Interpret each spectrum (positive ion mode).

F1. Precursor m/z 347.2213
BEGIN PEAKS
78.0864  6
81.0130  6
81.0699  14 C6H9+
95.0855  8 C7H11+
113.0961  9 C7H13O+
149.0965  6 C10H13O+
165.0909  100 C10H13O2+
175.1121  9 C12H15O+
177.0910  12 C11H13O2+
191.1064  8 C12H15O2+
203.1074  51 C13H15O2+
203.1246  7
295.2257  29
311.1987  12
329.2110  25 C21H29O3+ loss of H2O
347.2213  13 C21H31O4+ precursor
END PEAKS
Composition C21H31O4+; not identified further. tR 5.7 min.

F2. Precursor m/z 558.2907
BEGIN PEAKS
81.0699  4 C6H9+
107.0850  6 C8H11+
149.0958  5 C10H13O+
161.1327  5 C12H17+
163.1230  4
165.0910  66 C10H13O2+
166.0941  5
177.0926  4
177.1275  7 C12H17O+
201.1257  4
203.1056  40
205.1214  5 C13H17O2+
262.3276  4
287.9833  4
311.1984  15
329.2102  46 C21H29O3+
347.2223  100 C21H31O4+
348.2258  9
END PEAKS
Ion C27H44NO11+, likely [M+NH4]+ of C27H40O11; structure open. tR 5.7 min.

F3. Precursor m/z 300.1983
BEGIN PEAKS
67.0545  17 C5H7+
69.0702  14 C5H9+
79.0543  28 C6H7+
81.0700  33 C6H9+
93.0698  43 C7H9+
95.0854  23 C7H11+
107.0854  43 C8H11+
109.1011  15 C8H13+
121.1011  25 C9H13+
123.1168  12 C9H15+
125.0597  12 C7H9O2+
135.0804  12 C9H11O+
139.0754  12 C8H11O2+
161.1323  14 C12H17+
163.1480  100 C12H19+
187.1484  13 C14H19+
205.1587  14 C14H21O+ loss of C2H9NOS
283.1714  37 C16H27O2S+ loss of NH3
END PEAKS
Composition C16H30NO2S+; not identified further. tR 5.8 min.

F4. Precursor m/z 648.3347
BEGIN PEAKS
299.1381  47
347.3578  8
472.3024  100 C26H43NNaO5+
473.3071  11
519.1450  9
529.9545  8
END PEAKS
Ion C32H51NNaO11+, likely [M+Na]+ of C32H51NO11; structure open. Likely class: Steroids and steroid derivatives. This ion alone may not settle the call. tR 5.6 min.

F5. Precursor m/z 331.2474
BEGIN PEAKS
57.0705  10 C4H9+
67.0545  9 C5H7+
69.0703  13 C5H9+
81.0700  33 C6H9+
85.1014  30 C6H13+
93.0701  13 C7H9+
95.0857  27 C7H11+
97.1013  10 C7H13+
99.0804  12 C6H11O+
113.0961  25 C7H13O+
121.1013  36 C9H13+
123.1171  10 C9H15+
139.1116  43 C9H15O+
155.1064  10 C9H15O2+
165.1268  15 C11H17O+
203.1291  10
277.2153  65 C18H29O2+ loss of 3 H2O
295.2261  100 C18H31O3+ loss of 2 H2O
END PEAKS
Ion C18H35O5+, likely [M+H]+ of C18H34O5; structure open. tR 5.7 min.

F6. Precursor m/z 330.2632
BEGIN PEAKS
57.0703  3
60.0812  8 C3H10N+
71.0858  4
85.0285  100 C4H5O2+
85.1013  5 C6H13+
86.0319  2
121.1012  2
144.1016  2
185.0961  3
271.1899  12 C15H27O4+ loss of C3H9N
277.2150  2
295.2263  4
330.2635  38 C18H36NO4+ precursor
END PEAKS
acylcarnitine; CAR 11:0; C18H35NO4; [M+H]+. tR 5.8 min.

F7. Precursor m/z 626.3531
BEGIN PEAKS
76.0395  14 C2H6NO2+
107.0856  4
135.1166  6 C10H15+
147.1167  4 C11H15+
149.1325  5 C11H17+
158.0811  5 C7H12NO3+
159.1167  4
161.1320  5 C12H17+
201.1628  4 C15H21+
211.1478  5 C16H19+
215.1791  8 C16H23+
225.1637  3
229.1590  6 C16H21O+
321.2576  13 C24H33+
339.2683  21 C24H35O+
414.3004  100 C26H40NO3+
415.3033  13
432.3113  9 C26H42NO4+
END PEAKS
Ion C32H52NO11+, likely [M+H]+ of C32H51NO11; structure open. Likely class: Steroids and steroid derivatives. tR 5.6 min.
Structure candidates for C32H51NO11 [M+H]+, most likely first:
Glycochenodeoxycholic acid 3-glucuronide, CC(CCC(=O)NCC(=O)O)C1CCC2C3C(O)CC4CC(OC5OC(C(=O)O)C(O)C(O)C5O)CCC4(C)C3CCC12C (17%)
CC(CCC(=O)NCC(=O)O)C1CCC2C3CCC4CC(OC5OC(C(=O)O)C(O)C(O)C5O)CCC4(C)C3CC(O)C12C (in silico) (12%)
not listed (71%)

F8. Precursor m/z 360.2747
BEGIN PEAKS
60.0813  11 C3H10N+
85.0284  100 C4H5O2+
91.9291  4
95.0856  3
103.0390  3
107.9933  3
145.0494  11 C6H9O4+
323.2344  4
336.7700  3
341.2473  14
360.2744  72 C19H38NO5+ precursor
END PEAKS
acylcarnitine; CAR 12:0;O; C19H37NO5; [M+H]+. tR 5.6 min.

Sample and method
Species: Homo sapiens
Acquired on: Q Exactive
Preparation in this study: 80% ethanol extraction of NIST SRM 1950; UHPLC on Phenomenex Kinetex (1.3, 1.7, 2.6 um) and Luna (1.6 um Polar, PS) C18 columns; Thermo Q Exactive, positive mode, DDA MS2.
Material: serum (NIST SRM 1950)
Method: Kinetex 2.6 um C18
Extract: 80% ethanol
Dose: dilution factor 1
Study: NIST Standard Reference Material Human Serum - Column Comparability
Tags: GNPS, NIST, Serum, Chromatography
Accession: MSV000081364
